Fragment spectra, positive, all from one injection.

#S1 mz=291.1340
96.0444/7 (C5H6NO+)
110.0600/2 (C6H8NO+)
152.0705/3 (C8H10NO2+)
159.1169/5 (C12H15+)
178.1227/3 (C11H16NO+)
187.1114/3 (C13H15O+)
202.1227/17 (C13H16NO+ (C2H3NO3 lost))
220.1330/10 (C13H18NO2+ (C2HNO2 lost))
230.1177/5 (C14H16NO2+ (CH3NO2 lost))
245.1279/2 (C14H17N2O2+ (CH2O2 lost))
246.1127/6 (C14H16NO3+ (CH3NO lost))
248.1279/3 (C14H18NO3+ (HNCO lost))
263.1390/2 (C14H19N2O3+ (CO lost))
273.0861/2
273.1237/7 (C15H17N2O3+ (H2O lost))
273.1603/6
274.1083/2 (C15H16NO4+ (NH3 lost))
291.1344/100 (C15H19N2O4+ precursor)
ID: Ion C15H19N2O4+, likely [M+H]+ of C15H18N2O4; structure open. Estimated probability 0.83. Observed at 4.4 min.

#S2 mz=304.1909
86.0601/13 (C4H8NO+)
91.0543/1 (C7H7+)
105.0702/2 (C8H9+)
119.0860/1 (C9H11+)
131.0856/2 (C10H11+)
145.1011/4 (C11H13+)
173.1323/3 (C13H17+)
176.1070/4 (C11H14NO+)
203.0699/1 (C12H11O3+)
244.1344/1
259.1458/1
260.1656/3 (C16H22NO2+ (C2H4O lost))
263.1403/2
272.0917/2
276.1584/1
286.1453/3
286.1804/2 (C18H24NO2+ (H2O lost))
304.1915/100 (C18H26NO3+ precursor)
ID: Best ion formula, uncertain: C18H26NO3+. Estimated probability 0.84. Observed at 4.4 min.

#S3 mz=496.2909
85.0649/3
93.0698/4 (C7H9+)
95.0492/3
109.0647/4
114.0914/15 (C6H12NO+)
124.0758/4 (C7H10NO+)
138.0914/13 (C8H12NO+)
140.1071/3
159.0809/7 (C11H11O+)
166.1227/3
173.0963/3
208.1334/3
219.1013/6 (C13H15O3+)
226.1437/3
237.1124/17 (C13H17O4+)
442.2581/3
460.2701/32 (C26H38NO6+ (2 H2O lost))
478.2802/100 (C26H40NO7+ (H2O lost))
ID: Composition C26H42NO8+; not identified further. Estimated probability 1.00. Observed at 4.5 min.

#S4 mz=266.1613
175.0983/1
178.1339/10 (C10H16N3+ (C2H4N2O2 lost))
203.1291/100 (C11H15N4+ (CH5NO2 lost))
204.1133/4
205.1453/1
206.1288/34 (C11H16N3O+ (CH4N2O lost))
224.1394/2
231.1242/65 (C12H15N4O+ (H2O + NH3 lost))
232.1081/4
248.1506/27 (C12H18N5O+ (H2O lost))
249.1347/15 (C12H17N4O2+ (NH3 lost))
266.1612/95 (C12H20N5O2+ precursor)
ID: Ion C12H20N5O2+, likely [M+H]+ of C12H19N5O2; structure open. Estimated probability 0.76. Observed at 4.5 min.

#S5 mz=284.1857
82.0652/3 (C5H8N+)
100.0757/3 (C5H10NO+)
108.0811/3 (C7H10N+)
114.0911/4 (C6H12NO+)
119.0859/3 (C9H11+)
126.0915/3 (C7H12NO+)
135.0803/16 (C9H11O+)
138.0916/6 (C8H12NO+)
147.0806/3 (C10H11O+)
156.1020/16 (C8H14NO2+)
160.1121/3
161.0961/13
213.1286/3
222.1860/5 (C14H24NO+ (CH2O3 lost))
240.1969/6 (C14H26NO2+ (CO2 lost))
248.1653/15 (C15H22NO2+ (2 H2O lost))
266.1751/24 (C15H24NO3+ (H2O lost))
284.1869/100 (C15H26NO4+ precursor)
ID: Composition C15H26NO4+; not identified further. Estimated probability 1.00. Observed at 4.6 min.

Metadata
Source given for the study: environmental samples
Instrument: Q Exactive
Preparation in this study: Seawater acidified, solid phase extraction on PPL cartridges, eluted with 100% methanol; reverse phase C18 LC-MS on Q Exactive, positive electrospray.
Extract: solid phase extraction (PPL), methanol
Setting: oxycline
Material: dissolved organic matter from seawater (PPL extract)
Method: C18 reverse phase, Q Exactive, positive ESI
Project: Lab ETNP 2017 and 2018
